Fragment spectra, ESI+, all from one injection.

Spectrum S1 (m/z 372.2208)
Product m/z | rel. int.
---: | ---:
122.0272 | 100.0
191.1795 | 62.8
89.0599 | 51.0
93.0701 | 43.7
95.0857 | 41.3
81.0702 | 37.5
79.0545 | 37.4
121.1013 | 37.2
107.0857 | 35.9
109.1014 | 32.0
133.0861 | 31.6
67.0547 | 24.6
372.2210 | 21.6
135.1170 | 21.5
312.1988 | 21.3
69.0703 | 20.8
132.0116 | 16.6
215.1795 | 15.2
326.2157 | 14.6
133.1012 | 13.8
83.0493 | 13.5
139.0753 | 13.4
Likely formula C19H33NO4S ([M+H]+, ion C19H34NO4S+). Retention time: 3.4 min.
Candidates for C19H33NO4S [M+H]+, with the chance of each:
- CCCCCCCCCC=CC=CC(CC(=O)O)SCC(N)C(=O)O (in silico) 0.10
- other 0.90

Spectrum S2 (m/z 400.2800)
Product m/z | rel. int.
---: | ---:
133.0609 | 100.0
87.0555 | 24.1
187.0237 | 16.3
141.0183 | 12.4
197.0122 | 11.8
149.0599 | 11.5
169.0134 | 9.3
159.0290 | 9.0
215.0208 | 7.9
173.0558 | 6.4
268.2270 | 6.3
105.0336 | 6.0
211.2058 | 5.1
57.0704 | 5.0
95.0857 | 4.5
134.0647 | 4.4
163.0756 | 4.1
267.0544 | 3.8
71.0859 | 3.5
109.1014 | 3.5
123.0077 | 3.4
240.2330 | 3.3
Likely formula C20H37N3O5 ([M+H]+, ion C20H38N3O5+). Retention time: 3.8 min.
Candidates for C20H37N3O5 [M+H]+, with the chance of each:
- CCCCCCCCCCCCCC(=O)NCC(=O)NC(CC(N)=O)C(=O)O 0.44
- other 0.56

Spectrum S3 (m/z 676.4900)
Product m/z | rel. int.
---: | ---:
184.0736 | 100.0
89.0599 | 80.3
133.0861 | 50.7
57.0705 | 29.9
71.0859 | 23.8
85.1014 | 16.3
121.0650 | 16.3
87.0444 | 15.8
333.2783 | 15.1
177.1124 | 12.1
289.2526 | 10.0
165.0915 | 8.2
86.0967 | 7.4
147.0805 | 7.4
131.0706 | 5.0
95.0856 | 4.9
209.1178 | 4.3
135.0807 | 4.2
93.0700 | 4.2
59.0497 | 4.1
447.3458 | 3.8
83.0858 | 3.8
[M+H]+ of PC 28:1, C36H70NO8P (rule-based lipid annotation). Sum composition; the individual chains are not resolved. Retention time: 5.0 min.

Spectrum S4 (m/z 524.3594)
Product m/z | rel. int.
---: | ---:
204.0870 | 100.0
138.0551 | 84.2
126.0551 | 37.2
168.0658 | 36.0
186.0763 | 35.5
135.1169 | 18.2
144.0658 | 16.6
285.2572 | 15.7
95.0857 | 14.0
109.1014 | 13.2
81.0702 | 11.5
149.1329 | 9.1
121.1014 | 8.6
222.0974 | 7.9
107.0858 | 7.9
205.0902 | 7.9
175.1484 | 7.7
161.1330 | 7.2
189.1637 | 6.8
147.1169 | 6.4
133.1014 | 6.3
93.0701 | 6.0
Likely formula C29H49NO7 ([M+H]+, ion C29H50NO7+). Retention time: 3.1 min.
Candidates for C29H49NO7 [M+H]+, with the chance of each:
- CC(=O)NC1C(OC(C)C2CCC3C4CCC5CC(O)CCC5(C)C4CCC23C)OC(CO)C(O)C1O (in silico) 0.08
- CC(=O)NC1C(OC2CCC3(C)C(CCC4C3CCC3(C)C(C(C)O)CCC43)C2)OC(CO)C(O)C1O (in silico) 0.08
- other 0.84

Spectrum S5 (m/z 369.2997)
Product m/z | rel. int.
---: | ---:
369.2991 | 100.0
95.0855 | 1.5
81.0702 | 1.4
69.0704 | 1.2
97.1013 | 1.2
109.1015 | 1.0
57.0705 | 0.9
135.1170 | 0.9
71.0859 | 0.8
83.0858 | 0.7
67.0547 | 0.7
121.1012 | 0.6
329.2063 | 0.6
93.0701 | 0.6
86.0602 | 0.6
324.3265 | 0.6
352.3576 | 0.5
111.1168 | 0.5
Composition C22H41O4+; not identified further. Retention time: 4.9 min.

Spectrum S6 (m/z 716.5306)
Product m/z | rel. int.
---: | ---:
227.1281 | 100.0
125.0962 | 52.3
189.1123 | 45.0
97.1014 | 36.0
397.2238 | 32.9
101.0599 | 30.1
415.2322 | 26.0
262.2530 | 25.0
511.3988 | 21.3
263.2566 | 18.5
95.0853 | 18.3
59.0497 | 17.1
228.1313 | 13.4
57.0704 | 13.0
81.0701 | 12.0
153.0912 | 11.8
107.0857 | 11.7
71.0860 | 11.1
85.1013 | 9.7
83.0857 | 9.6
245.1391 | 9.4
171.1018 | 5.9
Composition C39H74NO10+; not identified further. Retention time: 5.8 min.

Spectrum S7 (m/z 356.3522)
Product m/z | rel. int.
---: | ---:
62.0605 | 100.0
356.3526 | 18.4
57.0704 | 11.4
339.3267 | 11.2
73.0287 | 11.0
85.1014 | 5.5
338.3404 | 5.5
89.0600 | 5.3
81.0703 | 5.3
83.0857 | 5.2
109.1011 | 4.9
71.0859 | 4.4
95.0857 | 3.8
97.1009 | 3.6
Level 3: NAE 20:0 | C22H45NO2 | [M+H]+. Retention time: 5.6 min.

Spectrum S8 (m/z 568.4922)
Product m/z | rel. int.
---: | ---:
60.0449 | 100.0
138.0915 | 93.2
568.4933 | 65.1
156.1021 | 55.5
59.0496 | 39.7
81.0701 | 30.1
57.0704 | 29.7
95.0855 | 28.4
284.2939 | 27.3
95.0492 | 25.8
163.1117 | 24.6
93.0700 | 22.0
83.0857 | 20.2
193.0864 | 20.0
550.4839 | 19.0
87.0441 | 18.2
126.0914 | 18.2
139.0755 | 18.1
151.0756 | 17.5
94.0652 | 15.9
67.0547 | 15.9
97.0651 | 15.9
C34H66NO5+ fits the precursor and fragments; [M+H]+ of C34H65NO5. Structure not assigned. Retention time: 6.2 min.

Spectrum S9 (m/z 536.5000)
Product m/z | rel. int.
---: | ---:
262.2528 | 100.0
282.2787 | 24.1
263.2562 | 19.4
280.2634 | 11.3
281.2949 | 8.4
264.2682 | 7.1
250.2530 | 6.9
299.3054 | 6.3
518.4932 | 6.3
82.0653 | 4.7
Likely formula C34H65NO3 ([M+H]+, ion C34H66NO3+). Retention time: 6.5 min.

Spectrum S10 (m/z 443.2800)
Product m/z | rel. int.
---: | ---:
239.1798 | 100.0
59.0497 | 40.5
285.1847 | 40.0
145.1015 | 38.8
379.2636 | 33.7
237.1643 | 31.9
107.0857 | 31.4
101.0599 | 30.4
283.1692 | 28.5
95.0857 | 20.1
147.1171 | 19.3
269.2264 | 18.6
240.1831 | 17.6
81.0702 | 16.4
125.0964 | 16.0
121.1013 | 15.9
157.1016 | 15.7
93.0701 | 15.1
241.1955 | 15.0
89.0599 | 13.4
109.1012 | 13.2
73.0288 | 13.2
Ion formula probably C27H39O5+. Retention time: 3.0 min.

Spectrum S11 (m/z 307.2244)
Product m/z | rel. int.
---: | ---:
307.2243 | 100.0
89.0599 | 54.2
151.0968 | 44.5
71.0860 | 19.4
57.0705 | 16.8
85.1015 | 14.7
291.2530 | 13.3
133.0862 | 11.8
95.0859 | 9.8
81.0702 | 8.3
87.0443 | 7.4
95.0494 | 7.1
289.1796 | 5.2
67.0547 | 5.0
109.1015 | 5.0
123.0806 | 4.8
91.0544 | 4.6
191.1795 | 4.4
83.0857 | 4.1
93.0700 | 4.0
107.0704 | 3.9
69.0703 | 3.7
Composition C17H32NaO3+; not identified further. This ion alone may not settle the call. Retention time: 4.2 min.

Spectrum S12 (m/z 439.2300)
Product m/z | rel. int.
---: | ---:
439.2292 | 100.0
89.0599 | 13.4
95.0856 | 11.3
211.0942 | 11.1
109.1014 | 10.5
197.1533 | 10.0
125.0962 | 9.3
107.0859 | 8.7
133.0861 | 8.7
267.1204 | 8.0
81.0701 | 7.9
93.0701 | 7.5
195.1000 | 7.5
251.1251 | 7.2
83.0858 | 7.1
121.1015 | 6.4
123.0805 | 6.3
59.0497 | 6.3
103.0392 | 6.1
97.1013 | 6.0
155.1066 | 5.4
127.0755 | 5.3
Likely formula C21H36O8 ([M+Na]+, ion C21H36NaO8+). Retention time: 3.2 min.

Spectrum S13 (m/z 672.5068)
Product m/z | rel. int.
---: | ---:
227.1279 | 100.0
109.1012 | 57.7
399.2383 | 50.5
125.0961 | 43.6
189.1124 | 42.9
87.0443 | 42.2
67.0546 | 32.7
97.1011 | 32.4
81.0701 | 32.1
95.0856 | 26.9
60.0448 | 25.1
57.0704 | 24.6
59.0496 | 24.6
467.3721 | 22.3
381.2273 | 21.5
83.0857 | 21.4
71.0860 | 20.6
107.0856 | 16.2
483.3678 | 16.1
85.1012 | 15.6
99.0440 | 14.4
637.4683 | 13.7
Composition C37H70NO9+; not identified further. Class: Glycerolipids. Retention time: 5.7 min.

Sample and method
Sample origin: Homo sapiens
Acquired on: Q Exactive
Extract: ethanol-water (9:1)
Time: day 2
Material: feces
Method: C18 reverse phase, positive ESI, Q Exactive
